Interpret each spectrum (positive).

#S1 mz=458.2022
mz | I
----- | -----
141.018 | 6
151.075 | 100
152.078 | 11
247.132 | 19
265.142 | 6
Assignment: Likely formula C21H28O10 ([M+NH4]+, ion C21H32NO10+). Class: Organooxygen compounds. Estimated probability 1.00. RT = 3.7 min.
Candidates for C21H28O10 [M+NH4]+, with the chance of each: gamma-CEHC glucuronide, Cc1c(OC2OC(C(=O)O)C(O)C(O)C2O)cc2c(c1C)OC(C)(CCC(=O)O)CC2, p=0.45; not listed, p=0.55
Peaks: 265.142: C15H21O4+ (C6H11NO6 lost); 247.132: C15H19O3+; 151.075: C9H11O2+; 141.018: C6H5O4+

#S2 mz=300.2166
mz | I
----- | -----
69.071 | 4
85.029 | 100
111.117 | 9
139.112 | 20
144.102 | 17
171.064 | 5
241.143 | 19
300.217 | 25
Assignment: CAR 9:1, C16H29NO4, [M+H]+; acylcarnitine by its class-specific fragments. Double-bond position and branching are not determined. RT = 4.0 min.
Peaks: 300.217: C16H30NO4+ precursor; 241.143: C13H21O4+ (C3H9N lost); 171.064: C8H11O4+ (C8H19N lost); 144.102: C7H14NO2+ (C9H16O2 lost); 139.112: C9H15O+ (C7H15NO3 lost); 111.117: C8H15+ (C8H15NO4 lost); 85.029: C4H5O2+

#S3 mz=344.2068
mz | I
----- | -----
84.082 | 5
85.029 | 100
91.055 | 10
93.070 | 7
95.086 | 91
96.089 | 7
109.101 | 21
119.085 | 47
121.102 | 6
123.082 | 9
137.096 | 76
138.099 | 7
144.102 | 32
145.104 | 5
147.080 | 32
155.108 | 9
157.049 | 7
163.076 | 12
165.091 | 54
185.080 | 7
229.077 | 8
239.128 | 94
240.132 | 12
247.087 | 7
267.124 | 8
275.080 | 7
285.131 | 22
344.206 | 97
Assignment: Fragments are those of a acylcarnitine. Mass fits CAR 10:2;O2, C17H29NO6, as [M+H]+. RT = 3.2 min.
Peaks: 344.206: C17H30NO6+ precursor; 267.124: C14H19O5+ (C3H11NO lost); 239.128: C13H19O4+ (C4H11NO2 lost); 165.091: C10H13O2+ (C7H17NO4 lost); 163.076: C10H11O2+ (C7H19NO4 lost); 157.049: C7H9O4+ (C10H21NO2 lost); 147.080: C10H11O+ (C7H19NO5 lost); 144.102: C7H14NO2+; 137.096: C9H13O+; 123.082: C8H11O+; 121.102: C9H13+; 119.085: C9H11+; 109.101: C8H13+; 95.086: C7H11+; 93.070: C7H9+; 91.055: C7H7+; 85.029: C4H5O2+

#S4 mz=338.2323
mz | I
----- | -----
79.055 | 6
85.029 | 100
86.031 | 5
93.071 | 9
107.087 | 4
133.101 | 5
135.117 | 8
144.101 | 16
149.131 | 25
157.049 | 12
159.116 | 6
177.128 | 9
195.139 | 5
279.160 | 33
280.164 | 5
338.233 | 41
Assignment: acylcarnitine; CAR 12:3; C19H31NO4; [M+H]+. RT = 4.5 min.
Peaks: 338.233: C19H32NO4+ precursor; 279.160: C16H23O4+ (C3H9N lost); 195.139: C12H19O2+ (C7H13NO2 lost); 177.128: C12H17O+ (C7H15NO3 lost); 157.049: C7H9O4+ (C12H23N lost); 144.101: C7H14NO2+ (C12H18O2 lost); 135.117: C10H15+; 133.101: C10H13+; 93.071: C7H9+; 85.029: C4H5O2+

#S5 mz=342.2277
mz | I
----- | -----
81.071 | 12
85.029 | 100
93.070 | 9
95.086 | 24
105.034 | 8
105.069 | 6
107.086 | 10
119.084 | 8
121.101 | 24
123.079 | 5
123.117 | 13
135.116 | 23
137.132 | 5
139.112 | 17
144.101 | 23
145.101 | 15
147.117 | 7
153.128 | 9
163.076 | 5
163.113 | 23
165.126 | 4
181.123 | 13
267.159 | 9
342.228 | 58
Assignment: Lipid: CAR 11:2;O (C18H31NO5, [M+H]+). RT = 3.4 min.
Peaks: 342.228: C18H32NO5+ precursor; 267.159: C15H23O4+ (C3H9NO lost); 181.123: C11H17O2+ (C7H15NO3 lost); 163.113: C11H15O+ (C7H17NO4 lost); 163.076: C10H11O2+ (C8H21NO3 lost); 153.128: C10H17O+ (C8H15NO4 lost); 147.117: C11H15+ (C7H17NO5 lost); 145.101: C11H13+ (C7H19NO5 lost); 144.101: C7H14NO2+ (C11H18O3 lost); 139.112: C9H15O+; 137.132: C10H17+; 123.117: C9H15+; 121.101: C9H13+; 107.086: C8H11+; 105.034: C7H5O+; 95.086: C7H11+; 93.070: C7H9+; 85.029: C4H5O2+; 81.071: C6H9+

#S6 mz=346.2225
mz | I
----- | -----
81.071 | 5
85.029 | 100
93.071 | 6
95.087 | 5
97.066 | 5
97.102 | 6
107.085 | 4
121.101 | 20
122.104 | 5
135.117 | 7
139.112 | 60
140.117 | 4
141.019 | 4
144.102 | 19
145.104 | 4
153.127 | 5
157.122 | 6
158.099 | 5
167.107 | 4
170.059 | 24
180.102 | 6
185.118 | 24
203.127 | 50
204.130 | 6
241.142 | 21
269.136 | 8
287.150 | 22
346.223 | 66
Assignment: Level 3: CAR 10:1;O2 | C17H31NO6 | [M+H]+. RT = 3.4 min.
Peaks: 346.223: C17H32NO6+ precursor; 287.150: C14H23O6+ (C3H9N lost); 203.127: C10H19O4+ (C7H13NO2 lost); 185.118: C10H17O3+ (C7H15NO3 lost); 180.102: C10H14NO2+ (C7H18O4 lost); 170.059: C11H8NO+ (C6H24O5 lost); 167.107: C10H15O2+ (C7H17NO4 lost); 157.122: C9H17O2+ (C8H15NO4 lost); 153.127: C10H17O+ (C7H15NO5 lost); 144.102: C7H14NO2+; 141.019: C6H5O4+; 139.112: C9H15O+; 135.117: C10H15+; 121.101: C9H13+; 107.085: C8H11+; 97.102: C7H13+; 97.066: C6H9O+; 93.071: C7H9+; 85.029: C4H5O2+; 81.071: C6H9+

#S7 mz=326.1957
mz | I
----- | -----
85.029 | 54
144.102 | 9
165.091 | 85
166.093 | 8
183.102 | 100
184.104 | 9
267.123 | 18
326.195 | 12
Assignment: [M+H]+ of CAR 10:3;O, C17H27NO5 (rule-based lipid annotation). RT = 4.2 min.
Peaks: 326.195: C17H28NO5+ precursor; 267.123: C14H19O5+ (C3H9N lost); 183.102: C10H15O3+ (C7H13NO2 lost); 165.091: C10H13O2+ (C7H15NO3 lost); 144.102: C7H14NO2+ (C10H14O3 lost); 85.029: C4H5O2+

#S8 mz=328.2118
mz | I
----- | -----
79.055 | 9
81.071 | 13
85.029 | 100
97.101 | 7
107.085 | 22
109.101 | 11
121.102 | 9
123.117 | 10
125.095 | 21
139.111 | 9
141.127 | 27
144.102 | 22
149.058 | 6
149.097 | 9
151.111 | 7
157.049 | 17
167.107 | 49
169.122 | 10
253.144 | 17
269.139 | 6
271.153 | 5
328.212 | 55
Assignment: Level 3: CAR 10:2;O | C17H29NO5 | [M+H]+. RT = 3.6 min.
Peaks: 328.212: C17H30NO5+ precursor; 271.153: C14H23O5+ (C3H7N lost); 269.139: C14H21O5+ (C3H9N lost); 253.144: C14H21O4+ (C3H9NO lost); 169.122: C10H17O2+ (C7H13NO3 lost); 167.107: C10H15O2+ (C7H15NO3 lost); 157.049: C7H9O4+ (C10H21NO lost); 151.111: C10H15O+ (C7H15NO4 lost); 149.097: C10H13O+ (C7H17NO4 lost); 144.102: C7H14NO2+ (C10H16O3 lost); 141.127: C9H17O+ (C8H13NO4 lost); 139.111: C9H15O+ (C8H15NO4 lost); 125.095: C8H13O+; 123.117: C9H15+; 121.102: C9H13+; 109.101: C8H13+; 107.085: C8H11+; 97.101: C7H13+; 85.029: C4H5O2+; 79.055: C6H7+

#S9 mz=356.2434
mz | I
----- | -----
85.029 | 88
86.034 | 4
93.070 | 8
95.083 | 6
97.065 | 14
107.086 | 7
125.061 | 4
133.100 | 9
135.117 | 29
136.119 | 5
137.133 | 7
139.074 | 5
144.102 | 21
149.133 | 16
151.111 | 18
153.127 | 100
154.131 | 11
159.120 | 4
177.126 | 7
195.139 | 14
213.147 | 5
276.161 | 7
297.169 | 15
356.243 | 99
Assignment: Lipid: CAR 12:2;O (C19H33NO5, [M+H]+). RT = 3.9 min.
Peaks: 356.243: C19H34NO5+ precursor; 297.169: C16H25O5+ (C3H9N lost); 276.161: C16H22NO3+ (C3H12O2 lost); 195.139: C12H19O2+ (C7H15NO3 lost); 153.127: C10H17O+; 151.111: C10H15O+; 149.133: C11H17+; 144.102: C7H14NO2+; 137.133: C10H17+; 135.117: C10H15+; 107.086: C8H11+; 97.065: C6H9O+; 93.070: C7H9+; 85.029: C4H5O2+

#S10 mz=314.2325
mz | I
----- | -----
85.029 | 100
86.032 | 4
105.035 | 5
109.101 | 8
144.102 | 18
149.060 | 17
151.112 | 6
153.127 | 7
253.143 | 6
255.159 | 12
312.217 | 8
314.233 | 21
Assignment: Level 3: CAR 10:1 | C17H31NO4 | [M+H]+. RT = 4.4 min.
Peaks: 314.233: C17H32NO4+ precursor; 255.159: C14H23O4+ (C3H9N lost); 151.112: C10H15O+ (C7H17NO3 lost); 149.060: C9H9O2+ (C8H23NO2 lost); 144.102: C7H14NO2+ (C10H18O2 lost); 109.101: C8H13+; 85.029: C4H5O2+

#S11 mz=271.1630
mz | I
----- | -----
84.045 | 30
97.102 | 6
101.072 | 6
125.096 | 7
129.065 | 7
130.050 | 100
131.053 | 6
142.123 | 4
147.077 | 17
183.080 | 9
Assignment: Likely formula C13H22N2O4 ([M+H]+, ion C13H23N2O4+). Class: Carboxylic acids and derivatives. Estimated probability 0.94. RT = 3.5 min.
Peaks: 147.077: C5H11N2O3+ (C8H12O lost); 142.123: C8H16NO+ (C5H7NO3 lost); 130.050: C5H8NO3+ (C8H15NO lost); 129.065: C5H9N2O2+ (C8H14O2 lost); 125.096: C8H13O+ (C5H10N2O3 lost); 97.102: C7H13+ (C6H10N2O4 lost); 84.045: C4H6NO+ (C9H17NO3 lost)

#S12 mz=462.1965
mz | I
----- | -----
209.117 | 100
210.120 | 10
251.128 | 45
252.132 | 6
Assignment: Likely formula C20H28O11 ([M+NH4]+, ion C20H32NO11+). Estimated probability 0.99. RT = 4.7 min.
Peaks: 251.128: C14H19O4+; 209.117: C12H17O3+

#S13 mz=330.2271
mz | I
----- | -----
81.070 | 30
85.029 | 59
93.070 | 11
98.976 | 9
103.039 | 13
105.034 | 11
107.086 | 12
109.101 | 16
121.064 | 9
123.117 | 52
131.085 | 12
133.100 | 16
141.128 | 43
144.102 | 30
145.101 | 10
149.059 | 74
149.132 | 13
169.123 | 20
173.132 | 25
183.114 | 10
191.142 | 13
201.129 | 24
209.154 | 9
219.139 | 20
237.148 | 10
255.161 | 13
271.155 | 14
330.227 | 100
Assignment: Fragments are those of a acylcarnitine. Mass fits CAR 10:1;O, C17H31NO5, as [M+H]+. Only the carbons, unsaturation and extra oxygens of the chain are known. RT = 4.0 min.
Peaks: 330.227: C17H32NO5+ precursor; 271.155: C14H23O5+ (C3H9N lost); 255.161: C14H23O4+ (C3H9NO lost); 237.148: C14H21O3+ (C3H11NO2 lost); 219.139: C14H19O2+ (C3H13NO3 lost); 209.154: C13H21O2+ (C4H11NO3 lost); 201.129: C14H17O+ (C3H15NO4 lost); 169.123: C10H17O2+ (C7H15NO3 lost); 149.132: C11H17+ (C6H15NO5 lost); 149.059: C9H9O2+ (C8H23NO3 lost); 145.101: C11H13+ (C6H19NO5 lost); 144.102: C7H14NO2+ (C10H18O3 lost); 141.128: C9H17O+ (C8H15NO4 lost); 131.085: C10H11+ (C7H21NO5 lost); 123.117: C9H15+; 121.064: C8H9O+; 109.101: C8H13+; 107.086: C8H11+; 105.034: C7H5O+; 103.039: C4H7O3+; 93.070: C7H9+; 85.029: C4H5O2+; 81.070: C6H9+

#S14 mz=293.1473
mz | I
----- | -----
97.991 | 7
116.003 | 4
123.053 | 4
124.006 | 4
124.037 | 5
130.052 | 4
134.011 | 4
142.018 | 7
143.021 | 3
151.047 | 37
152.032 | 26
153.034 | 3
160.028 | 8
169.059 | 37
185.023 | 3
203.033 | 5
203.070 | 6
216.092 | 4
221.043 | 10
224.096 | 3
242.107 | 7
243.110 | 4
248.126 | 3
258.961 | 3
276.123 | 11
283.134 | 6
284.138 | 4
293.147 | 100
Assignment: Likely formula C13H22N2O4 ([M+Na]+, ion C13H22N2NaO4+). Class: Carboxylic acids and derivatives. Estimated probability 0.96. RT = 3.5 min.
Peaks: 293.147: C13H22N2NaO4+ precursor; 248.126: C12H19NNaO3+ (CH3NO lost); 169.059: C5H10N2NaO3+ (C8H12O lost); 152.032: C5H7NNaO3+ (C8H15NO lost); 151.047: C5H8N2NaO2+ (C8H14O2 lost); 124.037: C4H7NNaO2+ (C9H15NO2 lost); 123.053: C4H8N2NaO+ (C9H14O3 lost)

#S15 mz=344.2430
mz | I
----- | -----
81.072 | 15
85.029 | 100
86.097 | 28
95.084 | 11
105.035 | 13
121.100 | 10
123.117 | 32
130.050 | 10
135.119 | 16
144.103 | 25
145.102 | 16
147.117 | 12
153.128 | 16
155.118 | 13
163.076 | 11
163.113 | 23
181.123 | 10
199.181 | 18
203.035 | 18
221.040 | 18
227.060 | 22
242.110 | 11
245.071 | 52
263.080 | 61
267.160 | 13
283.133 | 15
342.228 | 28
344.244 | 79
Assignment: Level 3: CAR 11:1;O | C18H33NO5 | [M+H]+. Only the carbons, unsaturation and extra oxygens of the chain are known. RT = 3.5 min.
Peaks: 344.244: C18H34NO5+ precursor; 267.160: C15H23O4+ (C3H11NO lost); 181.123: C11H17O2+ (C7H17NO3 lost); 163.113: C11H15O+ (C7H19NO4 lost); 163.076: C10H11O2+ (C8H23NO3 lost); 153.128: C10H17O+ (C8H17NO4 lost); 147.117: C11H15+ (C7H19NO5 lost); 145.102: C11H13+ (C7H21NO5 lost); 144.103: C7H14NO2+; 130.050: C5H8NO3+; 123.117: C9H15+; 121.100: C9H13+; 86.097: C5H12N+; 85.029: C4H5O2+

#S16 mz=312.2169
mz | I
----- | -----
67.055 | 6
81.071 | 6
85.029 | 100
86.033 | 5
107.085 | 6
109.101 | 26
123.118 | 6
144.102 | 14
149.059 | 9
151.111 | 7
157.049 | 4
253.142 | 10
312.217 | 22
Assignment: [M+H]+ of CAR 10:2, C17H29NO4 (rule-based lipid annotation). RT = 4.2 min.
Peaks: 312.217: C17H30NO4+ precursor; 253.142: C14H21O4+ (C3H9N lost); 157.049: C7H9O4+ (C10H21N lost); 151.111: C10H15O+ (C7H15NO3 lost); 149.059: C9H9O2+ (C8H21NO2 lost); 144.102: C7H14NO2+ (C10H16O2 lost); 109.101: C8H13+; 107.085: C8H11+; 85.029: C4H5O2+; 81.071: C6H9+

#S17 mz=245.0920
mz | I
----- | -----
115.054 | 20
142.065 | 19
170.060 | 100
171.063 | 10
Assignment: The ion is C13H13N2O3+. Class: Carboxylic acids and derivatives. Estimated probability 1.00. RT = 3.4 min.
Peaks: 170.060: C11H8NO+ (C2H5NO2 lost); 142.065: C10H8N+ (C3H5NO3 lost); 115.054: C9H7+ (C4H6N2O3 lost)

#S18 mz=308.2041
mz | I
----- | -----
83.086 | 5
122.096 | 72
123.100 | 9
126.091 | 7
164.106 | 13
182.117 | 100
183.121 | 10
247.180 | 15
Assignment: Unknown. RT = 4.4 min

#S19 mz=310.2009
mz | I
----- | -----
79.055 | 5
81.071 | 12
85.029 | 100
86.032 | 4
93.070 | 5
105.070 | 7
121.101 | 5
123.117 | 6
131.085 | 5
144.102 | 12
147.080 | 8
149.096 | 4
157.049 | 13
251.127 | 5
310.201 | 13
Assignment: acylcarnitine; CAR 10:3; C17H27NO4; [M+H]+. The chain is known only by its carbons and double bonds. RT = 3.9 min.
Peaks: 310.201: C17H28NO4+ precursor; 251.127: C14H19O4+ (C3H9N lost); 157.049: C7H9O4+ (C10H19N lost); 149.096: C10H13O+ (C7H15NO3 lost); 147.080: C10H11O+ (C7H17NO3 lost); 144.102: C7H14NO2+ (C10H14O2 lost); 131.085: C10H11+ (C7H17NO4 lost); 123.117: C9H15+ (C8H13NO4 lost); 121.101: C9H13+ (C8H15NO4 lost); 105.070: C8H9+; 93.070: C7H9+; 85.029: C4H5O2+; 81.071: C6H9+

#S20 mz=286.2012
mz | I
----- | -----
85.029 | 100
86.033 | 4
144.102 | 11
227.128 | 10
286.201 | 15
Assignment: The ion is C15H28NO4+. Class: Fatty Acyls. Estimated probability 1.00. RT = 3.7 min.
Peaks: 286.201: C15H28NO4+ precursor; 227.128: C12H19O4+ (C3H9N lost); 144.102: C7H14NO2+ (C8H14O2 lost); 85.029: C4H5O2+

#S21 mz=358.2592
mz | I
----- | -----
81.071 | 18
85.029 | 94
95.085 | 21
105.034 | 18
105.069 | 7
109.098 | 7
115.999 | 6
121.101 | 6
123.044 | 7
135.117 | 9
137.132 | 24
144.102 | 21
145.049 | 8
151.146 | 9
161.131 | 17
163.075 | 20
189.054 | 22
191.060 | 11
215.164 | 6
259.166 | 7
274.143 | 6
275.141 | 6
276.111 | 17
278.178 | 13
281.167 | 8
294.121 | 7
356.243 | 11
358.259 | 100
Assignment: CAR 12:1;O, C19H35NO5, [M+H]+; acylcarnitine by its class-specific fragments. RT = 4.1 min.
Peaks: 358.259: C19H36NO5+ precursor; 215.164: C12H23O3+ (C7H13NO2 lost); 163.075: C10H11O2+ (C9H25NO3 lost); 145.049: C6H9O4+; 144.102: C7H14NO2+; 137.132: C10H17+; 135.117: C10H15+; 123.044: C7H7O2+; 121.101: C9H13+; 115.999: C3H2NO4+; 105.034: C7H5O+; 95.085: C7H11+; 85.029: C4H5O2+

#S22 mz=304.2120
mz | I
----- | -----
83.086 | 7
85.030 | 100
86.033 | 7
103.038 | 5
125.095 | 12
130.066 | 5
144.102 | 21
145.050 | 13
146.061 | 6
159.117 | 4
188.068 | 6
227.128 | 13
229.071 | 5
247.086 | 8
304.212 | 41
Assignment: CAR 8:0;O, C15H29NO5, [M+H]+; acylcarnitine by its class-specific fragments. Only the carbons, unsaturation and extra oxygens of the chain are known. RT = 3.2 min.
Peaks: 304.212: C15H30NO5+ precursor; 227.128: C12H19O4+ (C3H11NO lost); 159.117: C12H15+ (C3H15NO5 lost); 146.061: C9H8NO+ (C6H22O4 lost); 145.050: C6H9O4+ (C9H21NO lost); 144.102: C7H14NO2+ (C8H16O3 lost); 130.066: C9H8N+ (C6H22O5 lost); 125.095: C8H13O+ (C7H17NO4 lost); 103.038: C4H7O3+; 83.086: C6H11+

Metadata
Organism: Homo sapiens
Acquired on: impact
Method: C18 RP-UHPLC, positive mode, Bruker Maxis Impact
Clinical group: non-type 1 diabetes
Material: Urine
Dataset: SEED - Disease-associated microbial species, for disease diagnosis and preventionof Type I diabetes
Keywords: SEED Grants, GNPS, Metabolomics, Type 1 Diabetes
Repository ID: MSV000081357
